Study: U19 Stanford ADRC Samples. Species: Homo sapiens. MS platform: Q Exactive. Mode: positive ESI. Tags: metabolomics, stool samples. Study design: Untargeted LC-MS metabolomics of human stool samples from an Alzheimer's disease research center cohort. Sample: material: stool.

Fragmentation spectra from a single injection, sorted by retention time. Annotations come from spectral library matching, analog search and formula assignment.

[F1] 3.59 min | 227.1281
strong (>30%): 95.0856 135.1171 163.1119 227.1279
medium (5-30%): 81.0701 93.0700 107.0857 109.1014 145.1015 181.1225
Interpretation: Ion formula C12H19O4+; adduct and structure open.
Peak assignments: 227.1279 C12H19O4+ (precursor); 181.1225 C11H17O2+; 163.1119 C11H15O+; 145.1015 C11H13+; 135.1171 C10H15+; 109.1014 C8H13+; 107.0857 C8H11+; 95.0856 C7H11+; 93.0700 C7H9+; 81.0701 C6H9+

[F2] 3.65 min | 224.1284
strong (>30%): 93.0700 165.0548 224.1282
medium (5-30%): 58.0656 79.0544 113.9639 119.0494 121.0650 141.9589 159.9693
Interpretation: Ion formula C12H18NO3+; adduct and structure open.
Peak assignments: 224.1282 C12H18NO3+ (precursor); 165.0548 C9H9O3+; 121.0650 C8H9O+; 119.0494 C8H7O+; 93.0700 C7H9+; 79.0544 C6H7+; 58.0656 C3H8N+

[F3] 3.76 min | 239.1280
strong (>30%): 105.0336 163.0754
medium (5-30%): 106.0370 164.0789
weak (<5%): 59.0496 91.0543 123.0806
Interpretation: Ion C13H19O4+, likely [M+H]+ of C13H18O4; structure open.
Peak assignments: 163.0754 C10H11O2+; 105.0336 C7H5O+
Chance of each structure for C13H18O4 [M+H]+: 1-(2-hydroxypropoxy)propan-2-yl benzoate, CC(O)COCC(C)OC(=O)c1ccccc1 (0.30); 3-(3-hydroxypropoxy)propyl benzoate, O=C(OCCCOCCCO)c1ccccc1 (0.12); 2-(2-hydroxypropoxy)propyl benzoate, CC(O)COC(C)COC(=O)c1ccccc1 (0.06); 1-(1-hydroxypropan-2-yloxy)propan-2-yl benzoate, CC(CO)OCC(C)OC(=O)c1ccccc1 (0.06); 2-(1-hydroxypropan-2-yloxy)propyl benzoate, CC(CO)OC(C)COC(=O)c1ccccc1 (0.03); something else (0.43)

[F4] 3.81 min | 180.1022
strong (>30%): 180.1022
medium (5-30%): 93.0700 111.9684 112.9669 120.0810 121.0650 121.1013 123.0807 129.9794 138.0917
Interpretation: Ion formula C10H14NO2+; adduct and structure open.
Peak assignments: 180.1022 C10H14NO2+ (precursor); 138.0917 C8H12NO+; 123.0807 C8H11O+; 121.1013 C9H13+; 121.0650 C8H9O+; 120.0810 C8H10N+; 93.0700 C7H9+

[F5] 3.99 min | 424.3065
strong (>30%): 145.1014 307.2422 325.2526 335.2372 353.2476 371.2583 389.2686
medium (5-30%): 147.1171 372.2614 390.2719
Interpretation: Ion formula C24H42NO5+; adduct and structure open.
Peak assignments: 389.2686 C24H37O4+; 371.2583 C24H35O3+; 353.2476 C24H33O2+; 335.2372 C24H31O+; 325.2526 C23H33O+; 307.2422 C23H31+; 147.1171 C11H15+; 145.1014 C11H13+

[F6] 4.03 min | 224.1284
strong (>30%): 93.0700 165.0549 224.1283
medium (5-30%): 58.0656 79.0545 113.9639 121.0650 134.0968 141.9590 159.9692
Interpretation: Ion formula C12H18NO3+; adduct and structure open.
Peak assignments: 224.1283 C12H18NO3+ (precursor); 165.0549 C9H9O3+; 134.0968 C9H12N+; 121.0650 C8H9O+; 93.0700 C7H9+; 79.0545 C6H7+; 58.0656 C3H8N+

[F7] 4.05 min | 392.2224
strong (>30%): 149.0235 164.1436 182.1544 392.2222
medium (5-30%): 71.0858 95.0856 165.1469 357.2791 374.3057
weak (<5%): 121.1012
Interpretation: Formula C25H30NO3, ion [M]+. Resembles Trospium (C(O)(C(=O)OC1CC2CCC(C1)[N+]21CCCC1)(c1ccccc1)c1ccccc1) but not peak for peak; possibly an isomer.
Peak assignments: 392.2222 C25H30NO3+ (precursor); 182.1544 C11H20NO+; 164.1436 C11H18N+; 149.0235 C8H5O3+; 71.0858 C5H11+

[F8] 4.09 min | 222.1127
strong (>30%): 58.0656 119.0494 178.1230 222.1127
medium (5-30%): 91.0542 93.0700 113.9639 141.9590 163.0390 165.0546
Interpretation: Ion formula C12H16NO3+; adduct and structure open.
Peak assignments: 222.1127 C12H16NO3+ (precursor); 178.1230 C11H16NO+; 165.0546 C9H9O3+; 163.0390 C9H7O3+; 119.0494 C8H7O+; 93.0700 C7H9+; 91.0542 C7H7+; 58.0656 C3H8N+

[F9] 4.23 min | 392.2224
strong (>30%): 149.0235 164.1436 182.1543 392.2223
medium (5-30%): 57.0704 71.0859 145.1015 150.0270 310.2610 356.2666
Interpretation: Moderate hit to Trospium, O=C(OC1CC2CCC(C1)[N+]21CCCC1)C(O)(c1ccccc1)c1ccccc1; C25H30NO3 as [M]+. The formula is firmer than the structure.
Peak assignments: 392.2223 C25H30NO3+ (precursor); 182.1543 C11H20NO+; 164.1436 C11H18N+; 149.0235 C8H5O3+; 71.0859 C5H11+; 57.0704 C4H9+

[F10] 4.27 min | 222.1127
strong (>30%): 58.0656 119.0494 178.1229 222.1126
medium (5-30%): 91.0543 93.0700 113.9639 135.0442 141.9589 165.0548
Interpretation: Ion formula C12H16NO3+; adduct and structure open.
Peak assignments: 222.1126 C12H16NO3+ (precursor); 178.1229 C11H16NO+; 165.0548 C9H9O3+; 135.0442 C8H7O2+; 119.0494 C8H7O+; 93.0700 C7H9+; 91.0543 C7H7+; 58.0656 C3H8N+

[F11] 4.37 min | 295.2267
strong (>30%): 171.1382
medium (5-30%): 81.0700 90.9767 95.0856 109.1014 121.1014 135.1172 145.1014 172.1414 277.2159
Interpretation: Ion formula C18H31O3+; adduct and structure open.
Peak assignments: 277.2159 C18H29O2+; 171.1382 C10H19O2+; 145.1014 C11H13+; 135.1172 C10H15+; 121.1014 C9H13+; 109.1014 C8H13+; 95.0856 C7H11+; 81.0700 C6H9+

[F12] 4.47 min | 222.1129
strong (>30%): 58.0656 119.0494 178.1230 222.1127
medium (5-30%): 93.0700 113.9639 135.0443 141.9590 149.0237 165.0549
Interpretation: Ion formula C12H16NO3+; adduct and structure open.
Peak assignments: 222.1127 C12H16NO3+ (precursor); 178.1230 C11H16NO+; 165.0549 C9H9O3+; 149.0237 C8H5O3+; 135.0443 C8H7O2+; 119.0494 C8H7O+; 93.0700 C7H9+; 58.0656 C3H8N+

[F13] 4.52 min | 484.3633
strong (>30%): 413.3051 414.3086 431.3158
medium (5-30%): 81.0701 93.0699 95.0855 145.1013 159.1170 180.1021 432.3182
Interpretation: Ion C27H50NO6+, likely [M+NH4]+ of C27H46O6; structure open.
Peak assignments: 431.3158 C27H43O4+; 413.3051 C27H41O3+; 180.1021 C10H14NO2+; 159.1170 C12H15+; 145.1013 C11H13+; 95.0855 C7H11+; 93.0699 C7H9+; 81.0701 C6H9+
Chance of each structure for C27H46O6 [M+NH4]+: CC(CCC(O)C(C)C(=O)O)C1CCC2C3C(O)CC4CC(O)CCC4(C)C3CC(O)C12C (0.13); CC(CCCC(C)(O)C(=O)O)C1CCC2C3C(O)CC4CC(O)CCC4(C)C3CC(O)C12C (0.11); CC(CCC(O)C(C)C(=O)O)C1C(O)CC2C3C(O)CC4CC(O)CCC4(C)C3CCC21C (0.03); something else (0.73)

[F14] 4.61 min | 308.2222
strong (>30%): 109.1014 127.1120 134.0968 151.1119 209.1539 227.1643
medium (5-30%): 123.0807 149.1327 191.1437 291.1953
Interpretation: Ion formula C18H30NO3+; adduct and structure open.
Peak assignments: 291.1953 C18H27O3+; 227.1643 C13H23O3+; 209.1539 C13H21O2+; 191.1437 C13H19O+; 151.1119 C10H15O+; 149.1327 C11H17+; 134.0968 C9H12N+; 127.1120 C8H15O+; 123.0807 C8H11O+; 109.1014 C8H13+

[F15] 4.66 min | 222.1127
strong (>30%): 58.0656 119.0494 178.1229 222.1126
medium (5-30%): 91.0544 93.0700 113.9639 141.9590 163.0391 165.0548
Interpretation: Ion formula C12H16NO3+; adduct and structure open.
Peak assignments: 222.1126 C12H16NO3+ (precursor); 178.1229 C11H16NO+; 165.0548 C9H9O3+; 163.0391 C9H7O3+; 119.0494 C8H7O+; 93.0700 C7H9+; 91.0544 C7H7+; 58.0656 C3H8N+

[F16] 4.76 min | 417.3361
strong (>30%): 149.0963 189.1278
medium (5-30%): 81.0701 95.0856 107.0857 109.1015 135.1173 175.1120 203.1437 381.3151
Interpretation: Ion formula C27H45O3+; adduct and structure open.
Peak assignments: 381.3151 C27H41O+; 203.1437 C14H19O+; 189.1278 C13H17O+; 175.1120 C12H15O+; 149.0963 C10H13O+; 135.1173 C10H15+; 109.1015 C8H13+; 107.0857 C8H11+; 95.0856 C7H11+; 81.0701 C6H9+

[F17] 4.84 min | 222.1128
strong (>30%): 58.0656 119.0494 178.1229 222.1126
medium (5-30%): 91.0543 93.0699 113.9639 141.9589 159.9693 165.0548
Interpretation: Ion formula C12H16NO3+; adduct and structure open.
Peak assignments: 222.1126 C12H16NO3+ (precursor); 178.1229 C11H16NO+; 165.0548 C9H9O3+; 119.0494 C8H7O+; 93.0699 C7H9+; 91.0543 C7H7+; 58.0656 C3H8N+

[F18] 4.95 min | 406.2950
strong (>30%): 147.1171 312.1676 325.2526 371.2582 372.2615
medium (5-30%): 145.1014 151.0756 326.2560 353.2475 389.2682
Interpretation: Ion C24H40NO4+, likely [M+NH4]+ of C24H36O4; structure open. Class: Steroids and steroid derivatives.
Peak assignments: 389.2682 C24H37O4+; 371.2582 C24H35O3+; 353.2475 C24H33O2+; 325.2526 C23H33O+; 151.0756 C9H11O2+; 147.1171 C11H15+; 145.1014 C11H13+
Chance of each structure for C24H36O4 [M+NH4]+: 3,12-Diketocholanic acid, CC(CCC(=O)O)C1CCC2C3CCC4CC(=O)CCC4(C)C3CC(=O)C12C (0.45); 3,7-Diketocholanic acid, CC(CCC(=O)O)C1CCC2C3C(=O)CC4CC(=O)CCC4(C)C3CCC12C (0.07); something else (0.48)

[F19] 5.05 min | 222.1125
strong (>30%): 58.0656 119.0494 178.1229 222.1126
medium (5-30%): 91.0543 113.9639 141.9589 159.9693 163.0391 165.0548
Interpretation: Ion formula C12H16NO3+; adduct and structure open.
Peak assignments: 222.1126 C12H16NO3+ (precursor); 178.1229 C11H16NO+; 165.0548 C9H9O3+; 163.0391 C9H7O3+; 119.0494 C8H7O+; 91.0543 C7H7+; 58.0656 C3H8N+

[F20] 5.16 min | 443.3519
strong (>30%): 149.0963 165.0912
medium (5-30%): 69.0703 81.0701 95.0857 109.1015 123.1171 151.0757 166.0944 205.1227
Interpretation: Ion formula C29H47O3+; adduct and structure open. Class: Prenol lipids.
Peak assignments: 205.1227 C13H17O2+; 165.0912 C10H13O2+; 151.0757 C9H11O2+; 149.0963 C10H13O+; 123.1171 C9H15+; 109.1015 C8H13+; 95.0857 C7H11+; 81.0701 C6H9+; 69.0703 C5H9+

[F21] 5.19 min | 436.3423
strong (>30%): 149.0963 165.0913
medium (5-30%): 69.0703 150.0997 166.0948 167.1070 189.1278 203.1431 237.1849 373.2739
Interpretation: Ion formula C26H46NO4+; adduct and structure open.
Peak assignments: 373.2739 C24H37O3+; 237.1849 C15H25O2+; 203.1431 C14H19O+; 189.1278 C13H17O+; 167.1070 C10H15O2+; 165.0913 C10H13O2+; 149.0963 C10H13O+; 69.0703 C5H9+

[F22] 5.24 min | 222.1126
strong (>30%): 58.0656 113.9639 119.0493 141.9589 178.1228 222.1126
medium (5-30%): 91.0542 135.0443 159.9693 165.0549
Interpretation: Ion formula C12H16NO3+; adduct and structure open.
Peak assignments: 222.1126 C12H16NO3+ (precursor); 178.1228 C11H16NO+; 165.0549 C9H9O3+; 135.0443 C8H7O2+; 119.0493 C8H7O+; 91.0542 C7H7+; 58.0656 C3H8N+

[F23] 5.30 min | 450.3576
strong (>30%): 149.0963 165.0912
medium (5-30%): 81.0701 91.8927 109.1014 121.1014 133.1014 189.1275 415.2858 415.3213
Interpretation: Ion C27H48NO4+, likely [M+NH4]+ of C27H44O4; structure open.
Peak assignments: 415.3213 C27H43O3+; 189.1275 C13H17O+; 165.0912 C10H13O2+; 149.0963 C10H13O+; 133.1014 C10H13+; 121.1014 C9H13+; 109.1014 C8H13+; 81.0701 C6H9+
Chance of each structure for C27H44O4 [M+NH4]+: Cc1c(C)c2c(c(C)c1O)CCC(C)(CCCC(C)CCCC(C)CCCC(=O)O)O2 (0.43); CC(=O)Oc1c(C)c(C)c2c(c1C)CCC(C)(CCCCCCCCCCCCO)O2 (0.06); CC(=O)CCC(C)CCCC(C)CCCC(C)(O)CCC1=C(C)C(=O)C(C)=C(C)C1=O (0.05); Cc1cc(O)cc2c1OC(C)(CCCC(C)CCCC(C)CCCC(C)C(=O)O)CC2 (0.04); something else (0.42)

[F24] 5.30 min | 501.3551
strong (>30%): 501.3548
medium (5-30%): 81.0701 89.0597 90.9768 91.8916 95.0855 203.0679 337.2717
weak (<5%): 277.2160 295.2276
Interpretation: Ion C29H50NaO5+, likely [M+Na]+ of C29H50O5; structure open. Class: Prenol lipids. Another ion of the same compound would help confirm this.
Peak assignments: 501.3548 C29H50NaO5+ (precursor); 337.2717 C19H38NaO3+; 295.2276 C18H31O3+; 277.2160 C18H29O2+; 203.0679 C10H12NaO3+; 95.0855 C7H11+; 81.0701 C6H9+

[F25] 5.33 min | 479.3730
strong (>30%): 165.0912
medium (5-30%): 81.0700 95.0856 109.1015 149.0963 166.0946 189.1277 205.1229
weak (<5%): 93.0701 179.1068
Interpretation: Ion formula C29H51O5+; adduct and structure open.
Peak assignments: 205.1229 C13H17O2+; 189.1277 C13H17O+; 165.0912 C10H13O2+; 149.0963 C10H13O+; 109.1015 C8H13+; 95.0856 C7H11+; 81.0700 C6H9+

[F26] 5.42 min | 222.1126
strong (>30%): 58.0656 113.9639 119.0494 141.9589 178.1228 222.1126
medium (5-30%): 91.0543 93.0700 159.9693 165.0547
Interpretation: Ion formula C12H16NO3+; adduct and structure open.
Peak assignments: 222.1126 C12H16NO3+ (precursor); 178.1228 C11H16NO+; 165.0547 C9H9O3+; 119.0494 C8H7O+; 93.0700 C7H9+; 91.0543 C7H7+; 58.0656 C3H8N+

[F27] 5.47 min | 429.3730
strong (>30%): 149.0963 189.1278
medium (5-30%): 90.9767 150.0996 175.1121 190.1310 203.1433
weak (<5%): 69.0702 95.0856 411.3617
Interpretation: Ion formula C29H49O2+; adduct and structure open.
Peak assignments: 411.3617 C29H47O+; 203.1433 C14H19O+; 189.1278 C13H17O+; 175.1121 C12H15O+; 149.0963 C10H13O+; 95.0856 C7H11+; 69.0702 C5H9+

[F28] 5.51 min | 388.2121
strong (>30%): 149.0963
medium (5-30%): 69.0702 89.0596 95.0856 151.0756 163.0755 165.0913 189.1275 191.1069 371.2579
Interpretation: Ion formula C22H30NO5+; adduct and structure open.
Peak assignments: 191.1069 C12H15O2+; 189.1275 C13H17O+; 165.0913 C10H13O2+; 163.0755 C10H11O2+; 151.0756 C9H11O2+; 149.0963 C10H13O+; 95.0856 C7H11+; 69.0702 C5H9+

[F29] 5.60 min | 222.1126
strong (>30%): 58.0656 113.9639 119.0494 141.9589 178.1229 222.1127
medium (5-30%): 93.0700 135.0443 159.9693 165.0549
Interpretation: Ion formula C12H16NO3+; adduct and structure open.
Peak assignments: 222.1127 C12H16NO3+ (precursor); 178.1229 C11H16NO+; 165.0549 C9H9O3+; 135.0443 C8H7O2+; 119.0494 C8H7O+; 93.0700 C7H9+; 58.0656 C3H8N+

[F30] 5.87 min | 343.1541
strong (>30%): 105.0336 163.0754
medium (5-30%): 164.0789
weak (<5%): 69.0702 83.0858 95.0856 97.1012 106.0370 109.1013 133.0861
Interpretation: Ion formula C20H23O5+; adduct and structure open.
Peak assignments: 163.0754 C10H11O2+; 105.0336 C7H5O+

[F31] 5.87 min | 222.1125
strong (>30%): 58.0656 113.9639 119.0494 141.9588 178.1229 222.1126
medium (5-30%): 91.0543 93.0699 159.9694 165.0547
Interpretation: Ion formula C12H16NO3+; adduct and structure open.
Peak assignments: 222.1126 C12H16NO3+ (precursor); 178.1229 C11H16NO+; 165.0547 C9H9O3+; 119.0494 C8H7O+; 93.0699 C7H9+; 91.0543 C7H7+; 58.0656 C3H8N+

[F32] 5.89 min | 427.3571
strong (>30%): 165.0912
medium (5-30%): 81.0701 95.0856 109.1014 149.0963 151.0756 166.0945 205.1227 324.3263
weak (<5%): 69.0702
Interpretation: Ion formula C29H47O2+; adduct and structure open. Class: Prenol lipids.
Peak assignments: 205.1227 C13H17O2+; 165.0912 C10H13O2+; 151.0756 C9H11O2+; 149.0963 C10H13O+; 109.1014 C8H13+; 95.0856 C7H11+; 81.0701 C6H9+; 69.0702 C5H9+
Chance of each structure for C29H46O2 [M+H]+: CC(C)=CCCC(C)=CCCC(C)CCCC1(C)CCc2c(C)c(O)c(C)c(C)c2O1 (0.46); CC(C)=CCCC(C)=CCCC(C)=CCCC(C)CCc1c(C)c(O)c(C)c(C)c1O (0.06); something else (0.48)

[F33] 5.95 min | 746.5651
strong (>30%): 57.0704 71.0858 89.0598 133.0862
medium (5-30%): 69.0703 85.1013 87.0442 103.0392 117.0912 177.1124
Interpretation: Ion C37H80NO13+, likely [M+NH4]+ of C37H76O13; structure open.
Peak assignments: 177.1124 C8H17O4+; 133.0862 C6H13O3+; 117.0912 C6H13O2+; 103.0392 C4H7O3+; 89.0598 C4H9O2+; 87.0442 C4H7O2+; 85.1013 C6H13+; 71.0858 C5H11+; 69.0703 C5H9+; 57.0704 C4H9+
Chance of each structure for C37H76O13 [M+NH4]+: CCCCCCCCCCCCCOCCOCCOCCOCCOCCOCCOCCOCCOCCOCCOCCOCCO (0.30); CC(C)CCCCCCCCCCOCCOCCOCCOCCOCCOCCOCCOCCOCCOCCOCCOCCO (0.06); something else (0.64)

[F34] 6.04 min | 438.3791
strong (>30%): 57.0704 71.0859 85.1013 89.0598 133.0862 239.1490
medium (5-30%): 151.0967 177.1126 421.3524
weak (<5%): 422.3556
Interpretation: Ion C23H52NO6+, likely [M+NH4]+ of C23H48O6; structure open. Class: Organooxygen compounds.
Peak assignments: 421.3524 C23H49O6+; 239.1490 C10H23O6+; 151.0967 C6H15O4+; 85.1013 C6H13+; 71.0859 C5H11+; 57.0704 C4H9+
Chance of each structure for C23H48O6 [M+NH4]+: 2-[2-[2-[2-(2-tridecoxyethoxy)ethoxy]ethoxy]ethoxy]ethanol, CCCCCCCCCCCCCOCCOCCOCCOCCOCCO (0.30); something else (0.70)

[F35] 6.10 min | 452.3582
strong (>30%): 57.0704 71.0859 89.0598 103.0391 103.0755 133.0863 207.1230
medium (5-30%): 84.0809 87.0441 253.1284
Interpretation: Ion formula C23H50NO7+; adduct and structure open.
Peak assignments: 253.1284 C10H21O7+; 207.1230 C9H19O5+; 133.0863 C6H13O3+; 103.0755 C5H11O2+; 103.0391 C4H7O3+; 89.0598 C4H9O2+; 87.0441 C4H7O2+; 71.0859 C5H11+; 57.0704 C4H9+

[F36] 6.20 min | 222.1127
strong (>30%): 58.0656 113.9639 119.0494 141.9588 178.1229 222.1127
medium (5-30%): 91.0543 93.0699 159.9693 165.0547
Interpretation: Ion formula C12H16NO3+; adduct and structure open.
Peak assignments: 222.1127 C12H16NO3+ (precursor); 178.1229 C11H16NO+; 165.0547 C9H9O3+; 119.0494 C8H7O+; 93.0699 C7H9+; 91.0543 C7H7+; 58.0656 C3H8N+

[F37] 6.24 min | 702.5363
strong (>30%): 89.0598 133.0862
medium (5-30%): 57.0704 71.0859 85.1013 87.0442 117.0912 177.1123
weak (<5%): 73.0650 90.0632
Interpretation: Ion C35H76NO12+, likely [M+NH4]+ of C35H72O12; structure open. Class: Organooxygen compounds.
Peak assignments: 177.1123 C8H17O4+; 133.0862 C6H13O3+; 117.0912 C6H13O2+; 89.0598 C4H9O2+; 87.0442 C4H7O2+; 85.1013 C6H13+; 73.0650 C4H9O+; 71.0859 C5H11+; 57.0704 C4H9+
Chance of each structure for C35H72O12 [M+NH4]+: CCCCCCCCCCCCCOCCOCCOCCOCCOCCOCCOCCOCCOCCOCCOCCO (0.30); CC(C)CCCCCCCCCCOCCOCCOCCOCCOCCOCCOCCOCCOCCOCCOCCO (0.08); something else (0.62)

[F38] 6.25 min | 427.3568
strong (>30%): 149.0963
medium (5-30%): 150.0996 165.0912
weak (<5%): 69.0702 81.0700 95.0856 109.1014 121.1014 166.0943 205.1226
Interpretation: Ion formula C29H47O2+; adduct and structure open.
Peak assignments: 165.0912 C10H13O2+; 149.0963 C10H13O+
Chance of each structure for C29H46O2 [M+H]+: CC(C)=CCCC(C)=CCCC(C)CCCC1(C)CCc2c(C)c(O)c(C)c(C)c2O1 (0.39); CC(C)=CCCC(C)=CCCC(C)=CCCC(C)CCc1c(C)c(O)c(C)c(C)c1O (0.14); something else (0.47)
